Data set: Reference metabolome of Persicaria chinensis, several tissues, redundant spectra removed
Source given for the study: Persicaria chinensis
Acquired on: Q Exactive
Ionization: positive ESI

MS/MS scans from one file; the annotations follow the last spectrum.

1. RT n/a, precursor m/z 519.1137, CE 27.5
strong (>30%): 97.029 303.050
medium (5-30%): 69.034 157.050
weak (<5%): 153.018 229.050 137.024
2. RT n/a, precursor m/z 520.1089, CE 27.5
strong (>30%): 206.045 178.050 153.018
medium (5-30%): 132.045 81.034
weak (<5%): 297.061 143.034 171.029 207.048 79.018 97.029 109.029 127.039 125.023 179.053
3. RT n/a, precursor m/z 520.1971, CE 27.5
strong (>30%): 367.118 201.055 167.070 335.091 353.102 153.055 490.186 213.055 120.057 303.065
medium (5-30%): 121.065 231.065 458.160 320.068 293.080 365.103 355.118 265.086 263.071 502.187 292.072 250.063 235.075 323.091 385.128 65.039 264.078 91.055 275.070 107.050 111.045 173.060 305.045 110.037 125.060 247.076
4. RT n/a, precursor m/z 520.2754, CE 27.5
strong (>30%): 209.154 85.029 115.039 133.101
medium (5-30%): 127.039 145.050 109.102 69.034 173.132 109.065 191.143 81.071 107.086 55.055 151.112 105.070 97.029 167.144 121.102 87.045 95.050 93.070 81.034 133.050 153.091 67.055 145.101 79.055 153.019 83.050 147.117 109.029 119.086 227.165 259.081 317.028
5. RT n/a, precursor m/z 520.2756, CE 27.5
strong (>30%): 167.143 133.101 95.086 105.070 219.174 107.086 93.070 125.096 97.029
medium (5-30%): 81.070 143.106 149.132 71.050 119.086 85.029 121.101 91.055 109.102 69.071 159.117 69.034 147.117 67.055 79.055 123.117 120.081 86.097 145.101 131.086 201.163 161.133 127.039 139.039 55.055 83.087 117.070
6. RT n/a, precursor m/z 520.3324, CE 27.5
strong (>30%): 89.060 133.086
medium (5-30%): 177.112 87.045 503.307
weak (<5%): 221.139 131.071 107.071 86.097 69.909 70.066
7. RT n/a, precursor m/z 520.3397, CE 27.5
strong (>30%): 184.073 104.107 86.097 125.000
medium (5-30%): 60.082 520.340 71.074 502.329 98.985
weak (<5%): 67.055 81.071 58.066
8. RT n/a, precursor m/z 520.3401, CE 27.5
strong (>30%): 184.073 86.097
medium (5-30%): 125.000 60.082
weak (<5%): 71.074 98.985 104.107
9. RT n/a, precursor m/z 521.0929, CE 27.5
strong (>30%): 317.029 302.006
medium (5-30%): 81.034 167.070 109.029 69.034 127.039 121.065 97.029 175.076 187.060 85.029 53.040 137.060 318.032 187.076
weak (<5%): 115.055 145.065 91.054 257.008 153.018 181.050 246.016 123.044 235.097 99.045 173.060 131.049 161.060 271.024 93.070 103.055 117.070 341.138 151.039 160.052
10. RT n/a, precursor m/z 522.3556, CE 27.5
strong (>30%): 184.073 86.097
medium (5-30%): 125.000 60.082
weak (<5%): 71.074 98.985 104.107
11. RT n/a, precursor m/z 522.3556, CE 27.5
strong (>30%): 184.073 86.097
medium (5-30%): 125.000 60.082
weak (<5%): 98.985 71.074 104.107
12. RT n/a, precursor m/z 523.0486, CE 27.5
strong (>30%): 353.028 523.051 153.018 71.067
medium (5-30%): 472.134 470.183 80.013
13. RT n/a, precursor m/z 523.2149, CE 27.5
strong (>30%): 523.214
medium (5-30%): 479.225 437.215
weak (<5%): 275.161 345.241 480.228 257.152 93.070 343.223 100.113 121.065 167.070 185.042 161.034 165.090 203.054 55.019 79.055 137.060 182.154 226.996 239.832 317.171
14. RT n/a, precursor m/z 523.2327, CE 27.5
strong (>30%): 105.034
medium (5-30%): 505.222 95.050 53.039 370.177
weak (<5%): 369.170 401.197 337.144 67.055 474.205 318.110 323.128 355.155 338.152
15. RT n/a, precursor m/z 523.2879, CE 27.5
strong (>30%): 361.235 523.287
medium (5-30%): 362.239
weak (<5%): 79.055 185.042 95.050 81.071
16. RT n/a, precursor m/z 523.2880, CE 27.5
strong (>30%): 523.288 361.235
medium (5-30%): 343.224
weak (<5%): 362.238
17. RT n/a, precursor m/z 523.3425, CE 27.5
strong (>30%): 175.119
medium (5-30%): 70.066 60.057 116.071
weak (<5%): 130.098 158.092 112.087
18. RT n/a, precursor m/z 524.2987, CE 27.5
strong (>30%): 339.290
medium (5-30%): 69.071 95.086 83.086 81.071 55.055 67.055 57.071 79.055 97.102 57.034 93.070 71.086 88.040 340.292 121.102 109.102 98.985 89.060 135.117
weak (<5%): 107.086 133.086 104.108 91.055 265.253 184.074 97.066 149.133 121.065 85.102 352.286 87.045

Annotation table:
1 (519.1137): Likely formula C24H22O13 ([M+H]+, ion C24H23O13+).
Fragment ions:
- m/z 303.050 C15H11O7+
- m/z 157.050 C7H9O4+
- m/z 97.029 C5H5O2+
- m/z 69.034 C4H5O+
2 (520.1089): The ion is C23H22NO13+. Estimated probability 1.00.
Fragment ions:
- m/z 297.061 C13H13O8+
- m/z 206.045 C10H8NO4+
- m/z 178.050 C9H8NO3+
- m/z 153.018 C7H5O4+
- m/z 132.045 C8H6NO+
- m/z 81.034 C5H5O+
3 (520.1971): Best ion formula, uncertain: C29H30NO8+. Estimated probability 0.61.
Fragment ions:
- m/z 502.187 C29H28NO7+ (H2O lost)
- m/z 490.186 C28H28NO7+ (CH2O lost)
- m/z 458.160 C27H24NO6+ (C2H6O2 lost)
- m/z 385.128 C21H21O7+
- m/z 367.118 C21H19O6+
- m/z 365.103 C21H17O6+
- m/z 355.118 C20H19O6+
- m/z 353.102 C20H17O6+
- m/z 335.091 C20H15O5+
- m/z 323.091 C19H15O5+
- m/z 320.068 C19H12O5+•
- m/z 303.065 C19H11O4+
- m/z 293.080 C18H13O4+
- m/z 265.086 C17H13O3+
- m/z 264.078 C17H12O3+•
- m/z 263.071 C17H11O3+
- m/z 250.063 C16H10O3+•
- m/z 247.076 C17H11O2+
- m/z 235.075 C16H11O2+
- m/z 231.065 C13H11O4+
- m/z 213.055 C13H9O3+
- m/z 201.055 C12H9O3+
- m/z 173.060 C11H9O2+
- m/z 167.070 C9H11O3+
- m/z 153.055 C8H9O3+
- m/z 125.060 C7H9O2+
- m/z 121.065 C8H9O+
- m/z 120.057 C8H8O+•
- m/z 111.045 C6H7O2+
- m/z 110.037 C6H6O2+•
- m/z 107.050 C7H7O+
- m/z 91.055 C7H7+
- m/z 65.039 C5H5+
4 (520.2754): Likely formula C24H38O11 ([M+NH4]+, ion C24H42NO11+).
Fragment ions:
- m/z 259.081 C11H15O7+
- m/z 227.165 C13H23O3+
- m/z 209.154 C13H21O2+
- m/z 191.143 C13H19O+
- m/z 173.132 C13H17+
- m/z 167.144 C11H19O+
- m/z 153.091 C9H13O2+
- m/z 153.019 C7H5O4+
- m/z 151.112 C10H15O+
- m/z 147.117 C11H15+
- m/z 145.101 C11H13+
- m/z 145.050 C6H9O4+
- m/z 133.101 C10H13+
- m/z 133.050 C5H9O4+
- m/z 127.039 C6H7O3+
- m/z 121.102 C9H13+
- m/z 119.086 C9H11+
- m/z 115.039 C5H7O3+
- m/z 109.102 C8H13+
- m/z 109.065 C7H9O+
- m/z 109.029 C6H5O2+
- m/z 107.086 C8H11+
- m/z 105.070 C8H9+
- m/z 97.029 C5H5O2+
- m/z 95.050 C6H7O+
- m/z 93.070 C7H9+
- m/z 87.045 C4H7O2+
- m/z 85.029 C4H5O2+
- m/z 83.050 C5H7O+
- m/z 81.071 C6H9+
- m/z 81.034 C5H5O+
- m/z 79.055 C6H7+
- m/z 69.034 C4H5O+
- m/z 67.055 C5H7+
- m/z 55.055 C4H7+
5 (520.2756): The ion is C24H42NO11+.
Fragment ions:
- m/z 219.174 C15H23O+
- m/z 201.163 C15H21+
- m/z 167.143 C11H19O+
- m/z 161.133 C12H17+
- m/z 159.117 C12H15+
- m/z 149.132 C11H17+
- m/z 147.117 C11H15+
- m/z 145.101 C11H13+
- m/z 143.106 C8H15O2+
- m/z 139.039 C7H7O3+
- m/z 133.101 C10H13+
- m/z 131.086 C10H11+
- m/z 127.039 C6H7O3+
- m/z 125.096 C8H13O+
- m/z 123.117 C9H15+
- m/z 121.101 C9H13+
- m/z 119.086 C9H11+
- m/z 117.070 C9H9+
- m/z 109.102 C8H13+
- m/z 107.086 C8H11+
- m/z 105.070 C8H9+
- m/z 97.029 C5H5O2+
- m/z 95.086 C7H11+
- m/z 93.070 C7H9+
- m/z 91.055 C7H7+
- m/z 85.029 C4H5O2+
- m/z 83.087 C6H11+
- m/z 81.070 C6H9+
- m/z 79.055 C6H7+
- m/z 71.050 C4H7O+
- m/z 69.071 C5H9+
- m/z 69.034 C4H5O+
- m/z 67.055 C5H7+
- m/z 55.055 C4H7+
6 (520.3324): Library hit: undecaethylene glycol; C22H46O12; [M+NH4]+; OCCOCCOCCOCCOCCOCCOCCOCCOCCOCCOCCO.
Fragment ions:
- m/z 503.307 C22H47O12+ (NH3 lost)
- m/z 221.139 C10H21O5+ (piece *CCOCCOCCOCCOCCO)
- m/z 177.112 C8H17O4+ (piece *CCOCCOCCOCCO)
- m/z 133.086 C6H13O3+ (piece *CCOCCOCCO)
- m/z 131.071 C6H11O3+
- m/z 89.060 C4H9O2+ (piece *CCOCCO)
- m/z 87.045 C4H7O2+
7 (520.3397): LPC 18:2, C26H50NO7P, [M+H]+; lysophosphatidylcholine by its class-specific fragments.
Fragment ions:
- m/z 520.340 precursor
- m/z 502.329 C26H49NO6P+ (H2O lost)
- m/z 184.073 C5H15NO4P+
- m/z 125.000 C2H6O4P+
- m/z 104.107 C5H14NO+
- m/z 98.985 H4O4P+
- m/z 86.097 C5H12N+
- m/z 60.082 C3H10N+
8 (520.3401): lysophosphatidylcholine; LPC 18:2; C26H50NO7P; [M+H]+.
Fragment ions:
- m/z 184.073 C5H15NO4P+
- m/z 125.000 C2H6O4P+
- m/z 86.097 C5H12N+
- m/z 60.082 C3H10N+
9 (521.0929): The ion is C23H21O14+.
Fragment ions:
- m/z 317.029 C15H9O8+
- m/z 187.076 C12H11O2+
- m/z 187.060 C8H11O5+
- m/z 175.076 C11H11O2+
- m/z 167.070 C9H11O3+
- m/z 145.065 C10H9O+
- m/z 137.060 C8H9O2+
- m/z 127.039 C6H7O3+
- m/z 121.065 C8H9O+
- m/z 115.055 C9H7+
- m/z 109.029 C6H5O2+
- m/z 97.029 C5H5O2+
- m/z 85.029 C4H5O2+
- m/z 81.034 C5H5O+
- m/z 69.034 C4H5O+
- m/z 53.040 C4H5+
10 (522.3556): Fragments are those of a lysophosphatidylcholine. Mass fits LPC 18:1, C26H52NO7P, as [M+H]+. The chain is known only by its carbons and double bonds.
Fragment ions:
- m/z 184.073 C5H15NO4P+
- m/z 125.000 C2H6O4P+
- m/z 86.097 C5H12N+
- m/z 60.082 C3H10N+
11 (522.3556): LPC 18:1, C26H52NO7P, [M+H]+; lysophosphatidylcholine by its class-specific fragments.
Fragment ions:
- m/z 184.073 C5H15NO4P+
- m/z 125.000 C2H6O4P+
- m/z 86.097 C5H12N+
- m/z 60.082 C3H10N+
12 (523.0486): Unknown.
13 (523.2149): Likely formula C24H36O11 ([M+Na]+, ion C24H36NaO11+). Estimated probability 0.93.
Fragment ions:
- m/z 523.214 precursor
- m/z 479.225 C23H36NaO9+ (CO2 lost)
- m/z 437.215 C21H34NaO8+ (C3H2O3 lost)
- m/z 345.241 C20H34NaO3+
- m/z 275.161 C15H24NaO3+
- m/z 257.152 C15H22NaO2+
14 (523.2327): The ion is C30H35O8+. Likely class: Tannins. Estimated probability 1.00.
Fragment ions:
- m/z 505.222 C30H33O7+ (H2O lost)
- m/z 401.197 C23H29O6+
- m/z 369.170 C22H25O5+
- m/z 337.144 C21H21O4+
- m/z 105.034 C7H5O+
- m/z 95.050 C6H7O+
- m/z 53.039 C4H5+
15 (523.2879): Likely formula C26H44O9 ([M+Na]+, ion C26H44NaO9+).
Fragment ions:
- m/z 523.287 precursor
- m/z 361.235 C20H34NaO4+
Candidates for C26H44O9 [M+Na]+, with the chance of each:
- 0.11 CC(O)(CC(=O)O)CC(=O)OCC1=CC(O)C2(C)CCC(C(C)(C)O)C2CCC(C)(O)C(O)CC1 (in silico)
- 0.89 none of these
16 (523.2880): Likely formula C26H44O9 ([M+Na]+, ion C26H44NaO9+). Estimated probability 0.99.
Fragment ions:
- m/z 523.288 precursor
- m/z 361.235 C20H34NaO4+
- m/z 343.224 C20H32NaO3+
Candidates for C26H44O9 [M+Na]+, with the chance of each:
- 0.11 CC(O)(CC(=O)O)CC(=O)OCC1=CC(O)C2(C)CCC(C(C)(C)O)C2CCC(C)(O)C(O)CC1 (in silico)
- 0.89 none of these
17 (523.3425): No annotation.
18 (524.2987): The ion is C24H47NO9P+.
Fragment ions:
- m/z 339.290 C21H39O3+
- m/z 135.117 C10H15+
- m/z 121.102 C9H13+
- m/z 109.102 C8H13+
- m/z 107.086 C8H11+
- m/z 98.985 H4O4P+
- m/z 97.102 C7H13+
- m/z 95.086 C7H11+
- m/z 93.070 C7H9+
- m/z 89.060 C4H9O2+
- m/z 88.040 C3H6NO2+
- m/z 83.086 C6H11+
- m/z 81.071 C6H9+
- m/z 79.055 C6H7+
- m/z 71.086 C5H11+
- m/z 69.071 C5H9+
- m/z 67.055 C5H7+
- m/z 57.071 C4H9+
- m/z 57.034 C3H5O+
- m/z 55.055 C4H7+
